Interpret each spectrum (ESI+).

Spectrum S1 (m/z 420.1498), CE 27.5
57.0338	2
85.0284	3
95.0126	3
107.0490	100	C7H7O+
141.0180	4	C6H5O4+
153.0546	3
209.0805	17	C11H13O4+
227.0910	8	C11H15O5+
Likely formula C17H22O11 ([M+NH4]+, ion C17H26NO11+). Likely class: Organooxygen compounds.

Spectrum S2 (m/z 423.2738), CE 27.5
53.0388	11	C4H5+
55.0544	15	C4H7+
57.0701	8	C4H9+
67.0543	84	C5H7+
69.0336	10	C4H5O+
69.0698	30	C5H9+
79.0542	77	C6H7+
81.0331	10	C5H5O+
81.0697	88	C6H9+
91.0540	51	C7H7+
93.0698	100	C7H9+
95.0489	11	C6H7O+
95.0854	67	C7H11+
97.0283	89	C5H5O2+
99.0440	10	C5H7O2+
105.0697	34	C8H9+
107.0855	51	C8H11+
109.0283	12	C6H5O2+
109.1010	23	C8H13+
117.0695	10	C9H9+
119.0856	44	C9H11+
121.1009	41	C9H13+
131.0855	32	C10H11+
133.1006	12	C10H13+
135.1166	22	C10H15+
145.1012	12	C11H13+
159.1175	9	C12H15+
261.2217	28	C18H29O+
The ion is C24H39O6+.

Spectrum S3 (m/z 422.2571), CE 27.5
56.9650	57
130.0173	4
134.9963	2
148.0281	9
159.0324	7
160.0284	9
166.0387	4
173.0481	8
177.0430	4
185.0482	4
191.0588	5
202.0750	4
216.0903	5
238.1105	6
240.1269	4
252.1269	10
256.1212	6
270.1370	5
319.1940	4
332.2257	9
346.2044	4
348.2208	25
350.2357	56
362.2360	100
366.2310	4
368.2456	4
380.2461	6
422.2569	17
Unknown.

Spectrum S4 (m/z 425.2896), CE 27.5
55.0181	8	C3H3O+
55.0546	28	C4H7+
67.0543	100	C5H7+
69.0335	10	C4H5O+
69.0699	28	C5H9+
79.0541	20	C6H7+
81.0334	11	C5H5O+
81.0698	91	C6H9+
83.0855	13	C6H11+
91.0541	19	C7H7+
93.0698	28	C7H9+
95.0853	64	C7H11+
97.0282	59	C5H5O2+
99.0437	13	C5H7O2+
105.0697	15	C8H9+
107.0855	18	C8H11+
109.0282	9	C6H5O2+
109.1012	21	C8H13+
119.0854	12	C9H11+
121.1009	10	C9H13+
123.1169	14	C9H15+
127.0386	15	C6H7O3+
133.1010	9	C10H13+
147.1169	7	C11H15+
161.1323	7	C12H17+
263.2364	27	C18H31O+
331.2632	7	C22H35O2+ loss of C2H6O4
359.2568	7	C23H35O3+ loss of CH6O3
The ion is C24H41O6+.

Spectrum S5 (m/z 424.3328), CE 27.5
55.0545	4
67.0543	10	C5H7+
69.0698	15	C5H9+
79.0541	8	C6H7+
81.0697	50	C6H9+
82.0731	6
89.0595	19
91.0540	4	C7H7+
93.0696	10	C7H9+
95.0853	17	C7H11+
105.0699	4
107.0853	7	C8H11+
109.1011	12	C8H13+
119.0851	6	C9H11+
121.0646	10	C8H9O+
121.1007	5	C9H13+
133.0858	6
136.0882	12	C9H12O+•
137.0958	16	C9H13O+
164.0828	26	C10H12O2+•
165.0907	100	C10H13O2+
166.0938	7
177.0913	3
191.1062	4	C12H15O2+
203.1063	16	C13H15O2+
205.1212	8	C13H17O2+
239.1474	12
424.3319	26	C29H44O2+ (precursor)
Level 4: C29H44O2+.

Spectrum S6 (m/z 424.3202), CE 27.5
55.0544	3
57.0701	13	C4H9+
81.0697	3
86.0961	20	C5H12N+
91.0540	2
93.0696	3
104.1066	2
105.0696	8	C8H9+
107.0852	3
119.0853	19	C9H11+
121.1009	34	C9H13+
133.1007	17	C10H13+
147.1165	26	C11H15+
175.1114	16	C12H15O+
283.1684	100	C19H23O2+
339.2310	42	C23H31O2+ loss of C5H11N
424.3162	3	C28H42NO2+ (precursor)
Likely formula C28H41NO2 ([M+H]+, ion C28H42NO2+).
Ranked candidates for C28H41NO2 [M+H]+: Cc1cc(C(c2cc(C)cc(C(C)(C)C)c2O)N2CCCCC2)c(O)c(C(C)(C)C)c1 (in silico) 15%; not listed 85%

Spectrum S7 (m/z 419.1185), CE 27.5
85.0282	4	C4H5O2+
107.0489	5	C7H7O+
111.0437	3
141.0541	5	C7H9O3+
151.0388	100	C8H7O3+
The ion is C17H23O12+.

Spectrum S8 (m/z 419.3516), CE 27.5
99.0438	5	C5H7O2+
111.0440	4
125.0595	16	C7H9O2+
141.0543	4
153.0545	100	C8H9O3+
419.3512	18	C27H47O3+ (precursor)
Likely formula C27H46O3 ([M+H]+, ion C27H47O3+).
Ranked candidates for C27H46O3 [M+H]+: CCCCCCCCCCCCCCCCCCCCC1=CC(=O)C=C(OC)C1=O (in silico) 8%; COc1c(O)cc(O)cc1CCC(C)CCCC(C)CCCC(C)CCC=C(C)C 4%; not listed 88%

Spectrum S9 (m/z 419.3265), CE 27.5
84.0807	100	C5H10N+
129.1020	75	C6H13N2O+
165.1272	3
419.3223	9	C25H43N2O3+ (precursor)
Likely formula C25H42N2O3 ([M+H]+, ion C25H43N2O3+). Likely class: Carboxylic acids and derivatives.
Ranked candidates for C25H42N2O3 [M+H]+: CCCCCc1cc(C)c(CCCCCCCCC(=O)NC2CCCCNC2=O)o1 (in silico) 15%; not listed 85%

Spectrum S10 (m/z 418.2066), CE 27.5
55.0545	16	C4H7+
69.0335	16	C4H5O+
70.0650	17
81.0697	9	C6H9+
83.0490	11	C5H7O+
85.0282	26	C4H5O2+
91.0540	20	C7H7+
93.0697	28	C7H9+
95.0853	13	C7H11+
105.0698	16	C8H9+
107.0854	32	C8H11+
119.0488	16	C8H7O+
119.0853	9	C9H11+
121.0646	22	C8H9O+
123.0802	100	C8H11O+
133.1010	11	C10H13+
135.1164	11	C10H15+
147.0437	17	C9H7O2+
147.1169	13	C11H15+
149.0232	79	C8H5O3+
149.0592	10	C9H9O2+
151.0753	23	C9H11O2+
165.0542	9	C9H9O3+
167.0700	44	C9H11O3+
175.1114	25	C12H15O+
203.1065	9	C13H15O2+
221.0825	16	C15H11NO+•
221.1169	87	C13H17O3+
Likely formula C19H28O9 ([M+NH4]+, ion C19H32NO9+).

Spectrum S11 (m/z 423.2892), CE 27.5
55.0545	7	C4H7+
57.0701	4	C4H9+
67.0542	14	C5H7+
69.0698	19	C5H9+
79.0541	8	C6H7+
81.0698	32	C6H9+
91.0539	16	C7H7+
93.0697	37	C7H9+
95.0853	8	C7H11+
105.0697	14	C8H9+
107.0854	17	C8H11+
109.1012	8	C8H13+
119.0854	19	C9H11+
121.1011	14	C9H13+
133.1007	16	C10H13+
143.0848	7	C11H11+
145.1008	6	C11H13+
149.1324	7	C11H17+
161.0957	19	C11H13O+
167.0700	62	C9H11O3+
189.0908	46	C12H13O2+
191.0696	21	C11H11O3+
205.0848	26	C12H13O3+
207.1015	100	C12H15O3+
219.1006	5	C13H15O3+
245.1169	6	C15H17O3+
367.2285	6
423.2887	6	C28H39O3+ (precursor)
Ion formula probably C28H39O3+.

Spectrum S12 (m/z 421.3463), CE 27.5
52.8944	7
55.0546	9	C4H7+
69.0699	18	C5H9+
81.0698	16	C6H9+
84.0215	9
85.9492	8
93.0700	18	C7H9+
95.0854	53	C7H11+
104.1307	9
105.0698	16	C8H9+
107.0854	38	C8H11+
109.1008	19	C8H13+
119.0853	45	C9H11+
121.1010	18	C9H13+
133.1009	21	C10H13+
135.1169	11	C10H15+
143.0853	9	C11H11+
145.1010	15	C11H13+
146.8947	8
159.1165	19	C12H15+
161.1331	12	C12H17+
171.1166	10	C13H15+
173.1327	21	C13H17+
175.1476	13	C13H19+
191.1790	19	C14H23+
217.1586	76	C15H21O+
233.7852	9
421.3471	100	C30H45O+ (precursor)
The ion is C30H45O+.

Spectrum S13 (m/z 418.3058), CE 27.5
55.0544	5	C4H7+
67.0542	6	C5H7+
69.0698	2
79.0542	2
81.0698	5	C6H9+
83.0603	7	C4H7N2+
91.0540	2
93.0447	7	C5H5N2+
95.0601	5	C5H7N2+
95.0850	4	C7H11+
98.0597	4	C5H8NO+
110.0711	100	C5H8N3+
119.0853	2
120.0888	4
156.0764	25	C6H10N3O2+
306.2787	19	C20H36NO+
317.1953	4
418.3050	19	C24H40N3O3+ (precursor)
Likely formula C24H39N3O3 ([M+H]+, ion C24H40N3O3+). Likely class: Carboxylic acids and derivatives.

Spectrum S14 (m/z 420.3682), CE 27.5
50.9910	4
57.0337	38	C3H5O+
57.0702	54	C4H9+
67.0543	10	C5H7+
69.0697	11	C5H9+
71.0855	33	C5H11+
76.0296	5
81.0698	22	C6H9+
81.0885	5
85.1010	6	C6H13+
95.0850	22	C7H11+
97.1009	6	C7H13+
311.2938	100	C20H39O2+
341.3034	39	C21H41O3+ loss of C2H9NO2
385.3289	24
Ion formula probably C23H50NO5+.

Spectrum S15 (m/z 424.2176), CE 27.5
55.0181	15	C3H3O+
69.0335	8	C4H5O+
69.0698	13	C5H9+
79.0540	7	C6H7+
81.0697	12	C6H9+
85.0647	11	C5H9O+
93.0697	21	C7H9+
95.0853	15	C7H11+
97.0646	14	C6H9O+
99.0438	11	C5H7O2+
105.0698	16	C8H9+
107.0854	49	C8H11+
109.0647	12	C7H9O+
121.0646	9	C8H9O+
121.1010	21	C9H13+
123.0803	9	C8H11O+
135.1167	11	C10H15+
145.1011	16	C11H13+
149.0959	9	C10H13O+
151.0751	11	C9H11O2+
163.1115	34	C11H15O+
167.1064	18	C10H15O2+
169.0856	100	C9H13O3+
181.1218	17	C11H17O2+
191.1063	13	C12H15O2+
209.1169	8	C12H17O3+
227.1274	92	C12H19O4+
245.1377	7	C12H21O5+
The ion is C18H34NO10+.

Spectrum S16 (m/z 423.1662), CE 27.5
74.0235	3
98.9752	6
116.9855	5
118.0649	22	C8H8N+
130.0649	20	C9H8N+
132.0807	7	C9H10N+
144.0805	11	C10H10N+
146.0599	100	C9H8NO+
157.0758	20	C10H9N2+
158.0599	4	C10H8NO+
159.0916	6	C10H11N2+
170.0596	6	C11H8NO+
188.0703	65	C11H10NO2+
203.0812	14	C11H11N2O2+
205.0970	14	C11H13N2O2+
219.0757	8	C11H11N2O3+
245.1068	6	C17H13N2+
256.0994	4
258.0785	4
269.1072	4	C19H13N2+
271.0863	23	C18H11N2O+
272.0926	4
273.1017	9	C18H13N2O+
317.0916	6	C19H13N2O3+
360.1346	5	C21H18N3O3+ loss of CH5NO2
405.1542	4
406.1384	9	C22H20N3O5+ loss of NH3
423.1669	5	C22H23N4O5+ (precursor)
Likely formula C22H22N4O5 ([M+H]+, ion C22H23N4O5+).
Ranked candidates for C22H22N4O5 [M+H]+: O=C(O)C(Cc1c[nH]c2ccccc12)NONC(Cc1c[nH]c2ccccc12)C(=O)O 45%; NC(Cc1c(C2(CC(N)C(=O)O)C(=O)Nc3ccccc32)[nH]c2ccccc12)C(=O)O (in silico) 6%; NC(CC1(OC(=O)C(N)Cc2c[nH]c3ccccc23)C(=O)Nc2ccccc21)C(=O)O 5%; not listed 44%

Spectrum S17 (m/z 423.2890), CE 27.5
55.0545	10	C4H7+
67.0544	15	C5H7+
69.0698	35	C5H9+
79.0540	11	C6H7+
81.0697	50	C6H9+
91.0540	11	C7H7+
92.1019	4
93.0696	22	C7H9+
95.0854	25	C7H11+
105.0696	15	C8H9+
107.0854	21	C8H11+
109.1011	10	C8H13+
119.0852	10	C9H11+
121.1011	17	C9H13+
131.0854	3
133.1010	11	C10H13+
135.1167	4
151.0750	7	C9H11O2+
159.1160	3
161.0951	17	C11H13O+
167.0701	44	C9H11O3+
171.0800	4
189.0907	39	C12H13O2+
191.0701	16	C11H11O3+
205.0855	17	C12H13O3+
207.1013	100	C12H15O3+
367.2262	7	C24H31O3+ loss of C4H8
423.2840	12	C28H39O3+ (precursor)
Ion formula probably C28H39O3+.

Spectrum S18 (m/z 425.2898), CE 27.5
55.0179	9	C3H3O+
55.0545	31	C4H7+
67.0543	96	C5H7+
69.0333	9	C4H5O+
69.0699	36	C5H9+
71.0490	9	C4H7O+
79.0539	19	C6H7+
81.0698	100	C6H9+
83.0854	10	C6H11+
91.0540	18	C7H7+
93.0695	31	C7H9+
95.0489	7	C6H7O+
95.0852	62	C7H11+
97.0284	88	C5H5O2+
99.0440	35	C5H7O2+
105.0695	16	C8H9+
107.0852	10	C8H11+
109.0281	6	C6H5O2+
109.1011	25	C8H13+
119.0854	7	C9H11+
121.1008	17	C9H13+
123.1166	7	C9H15+
127.0389	11	C6H7O3+
133.1011	5	C10H13+
142.1687	5
149.1312	7
184.0730	5
263.2356	11
The ion is C24H41O6+.

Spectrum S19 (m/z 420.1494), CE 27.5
57.0336	3
70.0650	3
72.0807	3
85.0283	5	C4H5O2+
95.0126	3
107.0490	100	C7H7O+
108.0520	2
137.0597	2
141.0181	4
151.0387	6	C8H7O3+
152.0427	3
153.0544	2
209.0806	15	C11H13O4+
227.0912	7	C11H15O5+
Likely formula C17H22O11 ([M+NH4]+, ion C17H26NO11+). Likely class: Organooxygen compounds.

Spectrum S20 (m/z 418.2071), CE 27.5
55.0545	18	C4H7+
69.0335	14	C4H5O+
81.0697	10	C6H9+
83.0490	10	C5H7O+
85.0283	28	C4H5O2+
91.0541	17	C7H7+
93.0697	33	C7H9+
95.0490	8	C6H7O+
95.0853	17	C7H11+
105.0697	13	C8H9+
107.0854	36	C8H11+
119.0490	11	C8H7O+
119.0853	9	C9H11+
121.0646	31	C8H9O+
123.0802	100	C8H11O+
133.1009	15	C10H13+
135.1165	15	C10H15+
137.0596	11	C8H9O2+
147.1168	9	C11H15+
149.0594	12	C9H9O2+
151.0751	31	C9H11O2+
157.1009	8	C12H13+
165.0543	14	C9H9O3+
167.0700	54	C9H11O3+
175.1115	34	C12H15O+
193.1222	8	C12H17O2+
203.1064	12	C13H15O2+
221.1169	97	C13H17O3+
Likely formula C19H28O9 ([M+NH4]+, ion C19H32NO9+).

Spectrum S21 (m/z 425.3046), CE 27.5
55.0544	5	C4H7+
57.0700	4
67.0543	17	C5H7+
69.0699	20	C5H9+
79.0541	14	C6H7+
81.0698	100	C6H9+
83.0854	2
89.0596	7
91.0539	5	C7H7+
92.1021	3
93.0697	22	C7H9+
95.0854	34	C7H11+
105.0696	7	C8H9+
107.0854	13	C8H11+
109.1011	17	C8H13+
119.0854	5	C9H11+
121.1009	13	C9H13+
123.1168	8	C9H15+
133.0855	3
133.1007	2
135.1165	6	C10H15+
137.1323	5	C10H17+
149.0595	3
149.1319	7	C11H17+
167.0698	28	C9H11O3+
207.1010	6	C12H15O3+
425.3026	5	C28H41O3+ (precursor)
The ion is C28H41O3+. Likely class: Prenol lipids.

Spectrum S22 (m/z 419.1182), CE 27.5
85.0283	3
95.0127	2
141.0183	2
141.0545	4	C7H9O3+
151.0389	100	C8H7O3+
Likely formula C17H22O12 ([M+H]+, ion C17H23O12+).

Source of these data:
Species named by the depositors: Triticum aestivum
Instrument: Q Exactive
Study: Reference metabolome of Triticum aestivum, several tissues, redundant spectra removed
